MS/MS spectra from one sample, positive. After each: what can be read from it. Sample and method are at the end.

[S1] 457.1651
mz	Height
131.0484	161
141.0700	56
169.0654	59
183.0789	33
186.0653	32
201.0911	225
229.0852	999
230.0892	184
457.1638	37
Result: Composition C28H25O6+; not identified further. RT 369 s.
Annotated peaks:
  457.1638: C28H25O6+ precursor
  229.0852: C14H13O3+
  201.0911: C13H13O2+
  169.0654: C12H9O+
  141.0700: C11H9+
  131.0484: C9H7O+

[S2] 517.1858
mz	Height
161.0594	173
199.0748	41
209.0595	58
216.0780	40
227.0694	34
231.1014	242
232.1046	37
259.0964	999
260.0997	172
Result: Composition C30H29O8+; not identified further. RT 367 s.
Annotated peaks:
  259.0964: C15H15O4+
  231.1014: C14H15O3+
  209.0595: C14H9O2+
  199.0748: C13H11O2+
  161.0594: C10H9O2+

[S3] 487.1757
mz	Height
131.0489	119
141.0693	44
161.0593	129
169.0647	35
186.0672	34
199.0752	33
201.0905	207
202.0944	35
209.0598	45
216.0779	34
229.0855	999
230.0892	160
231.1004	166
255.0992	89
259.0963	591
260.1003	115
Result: Composition C29H27O7+; not identified further. RT 368 s.
Annotated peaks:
  259.0963: C15H15O4+
  231.1004: C14H15O3+
  229.0855: C14H13O3+
  209.0598: C14H9O2+
  201.0905: C13H13O2+
  161.0593: C10H9O2+
  141.0693: C11H9+
  131.0489: C9H7O+

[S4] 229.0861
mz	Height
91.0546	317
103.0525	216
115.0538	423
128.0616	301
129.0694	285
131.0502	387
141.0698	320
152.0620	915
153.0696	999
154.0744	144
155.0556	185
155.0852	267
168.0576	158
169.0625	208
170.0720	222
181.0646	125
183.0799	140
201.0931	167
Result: Ion C14H13O3+, likely [M+H]+ of C14H12O3; structure open. RT 386 s.
Ranked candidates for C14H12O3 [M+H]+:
  17% Desmethoxyyangonin, COc1cc(C=Cc2ccccc2)oc(=O)c1
  83% none of these
Annotated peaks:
  183.0799: C13H11O+
  181.0646: C13H9O+
  170.0720: C12H10O+•
  168.0576: C12H8O+•
  155.0852: C12H11+
  153.0696: C12H9+
  152.0620: C12H8+•
  141.0698: C11H9+
  129.0694: C10H9+
  128.0616: C10H8+•
  115.0538: C9H7+
  91.0546: C7H7+

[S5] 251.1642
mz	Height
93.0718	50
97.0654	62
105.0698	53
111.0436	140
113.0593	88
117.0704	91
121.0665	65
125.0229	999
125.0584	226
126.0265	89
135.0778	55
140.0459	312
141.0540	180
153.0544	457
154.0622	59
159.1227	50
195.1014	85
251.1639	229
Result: Ion C15H23O3+, likely [M+H]+ of C15H22O3; structure open. Likely class: Pyrans. RT 427 s.
Annotated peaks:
  251.1639: C15H23O3+ precursor
  195.1014: C11H15O3+
  153.0544: C8H9O3+
  141.0540: C7H9O3+
  140.0459: C7H8O3+•
  125.0229: C6H5O3+
  117.0704: C9H9+
  113.0593: C6H9O2+
  111.0436: C6H7O2+
  105.0698: C8H9+
  97.0654: C6H9O+

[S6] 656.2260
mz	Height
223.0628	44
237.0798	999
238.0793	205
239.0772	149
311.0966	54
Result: Formula C33H30FN7O7 ([M+H]+), rings plus double bonds: 22. No structure assigned. RT 670 s.
Annotated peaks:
  311.0966: C21H12FN2+
  237.0798: C12H12FNO3+•
  223.0628: C9H8FN4O2+

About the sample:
Source given for the study: food metagenome
Acquired on: maXis
Material: food and beverage
Method: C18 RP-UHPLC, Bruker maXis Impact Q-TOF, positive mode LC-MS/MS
Extract: ethanol
Study: Global Foodomics dataset 3500
